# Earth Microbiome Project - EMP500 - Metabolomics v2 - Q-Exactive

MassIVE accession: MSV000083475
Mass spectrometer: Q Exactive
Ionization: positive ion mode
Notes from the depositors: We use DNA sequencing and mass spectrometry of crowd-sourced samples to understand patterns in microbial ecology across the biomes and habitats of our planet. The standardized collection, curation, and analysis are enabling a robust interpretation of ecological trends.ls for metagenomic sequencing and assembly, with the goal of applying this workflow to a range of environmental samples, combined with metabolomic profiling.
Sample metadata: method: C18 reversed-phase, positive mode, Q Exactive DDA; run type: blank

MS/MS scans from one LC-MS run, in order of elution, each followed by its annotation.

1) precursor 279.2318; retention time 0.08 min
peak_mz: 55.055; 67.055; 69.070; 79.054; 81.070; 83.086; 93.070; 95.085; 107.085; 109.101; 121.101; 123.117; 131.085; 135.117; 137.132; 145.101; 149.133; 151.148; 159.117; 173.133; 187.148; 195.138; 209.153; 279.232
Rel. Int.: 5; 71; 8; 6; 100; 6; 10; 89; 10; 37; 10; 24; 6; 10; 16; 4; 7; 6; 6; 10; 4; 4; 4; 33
assignment: C4H7+; C5H7+; C5H9+; C6H7+; C6H9+ loss of C12H22O2; C6H11+ loss of C12H20O2; C7H9+ loss of C11H22O2; C7H11+ loss of C11H20O2; C8H11+ loss of C10H20O2; C8H13+ loss of C10H18O2; C9H13+ loss of C9H18O2; C9H15+ loss of C9H16O2; C10H11+ loss of C8H20O2; C10H15+ loss of C8H16O2; C10H17+ loss of C8H14O2; C11H13+ loss of C7H18O2; C11H17+ loss of C7H14O2; C11H19+ loss of C7H12O2; -; -; -; C12H19O2+ loss of C6H12; C13H21O2+ loss of C5H10; C18H31O2+ precursor
Best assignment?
The ion is C18H31O2+. Confidence 1.00.

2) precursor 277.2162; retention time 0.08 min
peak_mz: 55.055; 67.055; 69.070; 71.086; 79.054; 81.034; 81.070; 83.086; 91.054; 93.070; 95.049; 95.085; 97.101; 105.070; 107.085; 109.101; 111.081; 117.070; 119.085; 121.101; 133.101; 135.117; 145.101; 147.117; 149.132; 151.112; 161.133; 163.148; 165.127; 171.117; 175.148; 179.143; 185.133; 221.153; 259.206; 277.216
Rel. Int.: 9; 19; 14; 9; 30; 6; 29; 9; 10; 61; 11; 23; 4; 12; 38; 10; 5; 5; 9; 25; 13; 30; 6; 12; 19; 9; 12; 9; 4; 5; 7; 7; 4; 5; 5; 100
assignment: C4H7+; C5H7+; C5H9+; C5H11+; C6H7+ loss of C12H22O2; C5H5O+ loss of C13H24O; C6H9+ loss of C12H20O2; C6H11+ loss of C12H18O2; C7H7+ loss of C11H22O2; C7H9+ loss of C11H20O2; C6H7O+ loss of C12H22O; C7H11+ loss of C11H18O2; C7H13+ loss of C11H16O2; C8H9+ loss of C10H20O2; C8H11+ loss of C10H18O2; C8H13+ loss of C10H16O2; C7H11O+ loss of C11H18O; C9H9+ loss of C9H20O2; C9H11+ loss of C9H18O2; C9H13+ loss of C9H16O2; C10H13+ loss of C8H16O2; C10H15+ loss of C8H14O2; C11H13+ loss of C7H16O2; C11H15+ loss of C7H14O2; C11H17+ loss of C7H12O2; C10H15O+ loss of C8H14O; C12H17+ loss of C6H12O2; C12H19+ loss of C6H10O2; C11H17O+ loss of C7H12O; -; C13H19+ loss of C5H10O2; C12H19O+ loss of C6H10O; -; C14H21O2+ loss of C4H8; C18H27O+ loss of H2O; C18H29O2+ precursor
What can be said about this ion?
The ion is C18H29O2+. Confidence 1.00.

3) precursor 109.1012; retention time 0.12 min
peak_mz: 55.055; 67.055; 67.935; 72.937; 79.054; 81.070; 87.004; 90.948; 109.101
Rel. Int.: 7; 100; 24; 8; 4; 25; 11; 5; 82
assignment: C4H7+ loss of C4H6; C5H7+ loss of C3H6; -; -; C6H7+ loss of C2H6; C6H9+ loss of C2H4; -; -; C8H13+ precursor
What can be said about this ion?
The ion is C8H13+. Confidence 1.00.

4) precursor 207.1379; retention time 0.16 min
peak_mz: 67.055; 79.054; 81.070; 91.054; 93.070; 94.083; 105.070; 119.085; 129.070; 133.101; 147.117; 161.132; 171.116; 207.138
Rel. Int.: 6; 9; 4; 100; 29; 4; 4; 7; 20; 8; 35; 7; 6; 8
assignment: C5H7+ loss of C8H12O2; C6H7+ loss of C7H12O2; C6H9+ loss of C7H10O2; C7H7+ loss of C6H12O2; C7H9+ loss of C6H10O2; -; C8H9+ loss of C5H10O2; C9H11+ loss of C4H8O2; C10H9+ loss of C3H10O2; C10H13+ loss of C3H6O2; C11H15+ loss of C2H4O2; C12H17+ loss of CH2O2; C13H15+ loss of 2 H2O; C13H19O2+ precursor
Identity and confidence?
The ion is C13H19O2+. Confidence 1.00.

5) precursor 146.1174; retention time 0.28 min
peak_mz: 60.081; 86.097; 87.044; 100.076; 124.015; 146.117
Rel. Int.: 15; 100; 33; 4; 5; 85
assignment: C3H10N+ loss of C4H6O2; C5H12N+ loss of C2H4O2; C4H7O2+ loss of C3H9N; C5H10NO+ loss of C2H6O; -; C7H16NO2+ precursor
Best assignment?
The ion is C7H16NO2+. Confidence 1.00.
